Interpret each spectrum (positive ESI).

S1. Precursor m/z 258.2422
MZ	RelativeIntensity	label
76.075	10.16	C3H10NO+ (C12H22O lost)
99.080	0.50
183.177	0.79
240.230	15.31	C15H30NO+ (H2O lost)
241.219	5.15
258.242	100.00	precursor
ID: C15H32NO2+; most likely C15H31NO2 as [M+H]+. No structure assigned. Class: Fatty Acyls. Confidence 0.99. It comes off at 330 s.
Chance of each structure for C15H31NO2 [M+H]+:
- Lauric isopropanolamide, CCCCCCCCCCCC(=O)NCC(C)O, p=0.14
- N-(3-hydroxypropyl)dodecanamide, CCCCCCCCCCCC(=O)NCCCO, p=0.03
- not listed, p=0.83

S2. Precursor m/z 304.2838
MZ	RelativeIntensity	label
135.120	2.23
161.129	2.76
238.254	1.99	C16H32N+ (CH6O3 lost)
256.264	3.34	C16H34NO+ (CH4O2 lost)
257.154	2.12
268.265	9.02	C17H34NO+ (2 H2O lost)
269.277	4.01
271.171	6.05
286.272	16.32	C17H36NO2+ (H2O lost)
304.283	100.00	precursor
ID: The ion is C17H38NO3+. Confidence 0.96. It comes off at 310 s.

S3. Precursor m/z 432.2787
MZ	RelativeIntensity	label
89.058	6.66
103.036	3.87
133.084	25.81
177.110	19.30	C8H17O4+
221.139	5.83	C10H21O5+
279.112	4.38
415.253	100.00	C18H39O10+ (NH3 lost)
416.254	25.93
430.232	5.81
432.278	83.69	precursor
ID: The ion is C18H42NO10+. This ion alone may not settle the call. Confidence 0.90. It comes off at 156 s.

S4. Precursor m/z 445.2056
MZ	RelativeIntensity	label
103.040	3.58
111.047	4.04
159.115	5.18
211.111	3.44	C15H15O+
229.124	5.16
247.132	20.50	C15H19O3+ (C6H14O7 lost)
265.143	100.00	C15H21O4+ (C6H12O6 lost)
266.143	11.30
283.152	3.58
429.238	6.45
ID: C21H32O10, [M+H]+: CC(C=CC1(O)C2(C)COC1(C)CC(OC1OC(CO)C(O)C(O)C1O)C2)=CC(=O)O or an isomer (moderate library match). Belongs to Lipids and lipid-like molecules / Prenol lipids. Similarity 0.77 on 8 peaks. It comes off at 151 s.

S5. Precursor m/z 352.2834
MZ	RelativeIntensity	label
81.070	3.91	C6H9+
95.082	4.12
100.114	4.75
104.070	33.89	C4H10NO2+
122.079	12.30
181.121	3.75	C11H17O2+ (C8H22NNaO lost)
189.165	3.81
234.150	3.75
237.062	4.64
352.282	100.00	precursor
ID: The ion is C19H39NNaO3+. This ion alone may not settle the call. Confidence 0.92. It comes off at 318 s.

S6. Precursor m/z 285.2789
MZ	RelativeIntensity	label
119.081	8.44
155.111	9.07
197.098	8.75
219.212	7.39	C16H27+ (C2H10O2 lost)
224.020	7.39
257.247	78.91	C16H33O2+ (C2H4 lost)
258.241	10.55
267.180	6.96
275.258	12.98
285.278	100.00	precursor
ID: [M+H]+ of C18H36O2: ethyl hexadecanoate, CCCCCCCCCCCCCCCC(=O)OCC, or an isomer much like it. Confidence 1.00. It comes off at 528 s.
Chance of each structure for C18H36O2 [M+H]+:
- ethyl hexadecanoate, CCCCCCCCCCCCCCCC(=O)OCC, p=0.43
- not listed, p=0.57

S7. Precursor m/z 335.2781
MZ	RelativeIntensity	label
83.084	11.31	C6H11+
89.059	16.26
117.094	9.98
133.085	37.55
151.095	12.55
177.111	11.12
195.121	92.58	C8H19O5+ (C10H20 lost)
196.126	7.79
229.216	12.65	C14H29O2+ (C4H10O3 lost)
335.280	100.00	precursor
ID: C18H39O5+; most likely C18H38O5 as [M+H]+. No structure assigned. Class: Organooxygen compounds. Confidence 0.95. It comes off at 357 s.
Chance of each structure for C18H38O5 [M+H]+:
- 2-[2-[2-(2-decoxyethoxy)ethoxy]ethoxy]ethanol, CCCCCCCCCCOCCOCCOCCOCCO, p=0.38
- 2-[2-[2-[2-(2-methylnonoxy)ethoxy]ethoxy]ethoxy]ethanol, CCCCCCCC(C)COCCOCCOCCOCCO, p=0.06
- 2-[2-[2-[2-(3-methylnonoxy)ethoxy]ethoxy]ethoxy]ethanol, CCCCCCC(C)CCOCCOCCOCCOCCO, p=0.04
- 2-[2-[2-(2-decan-5-yloxyethoxy)ethoxy]ethoxy]ethanol, CCCCCC(CCCC)OCCOCCOCCOCCO, p=0.03
- not listed, p=0.49

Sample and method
Species: Homo sapiens
Instrument: maXis
Preparation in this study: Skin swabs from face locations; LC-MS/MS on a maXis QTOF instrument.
Treatment: Colgate facial cleanser
Material: facial skin swab
Time: day 1, 4 hours after first use
Project: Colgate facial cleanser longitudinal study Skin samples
Tags: Facial cleanser, skin, temporal
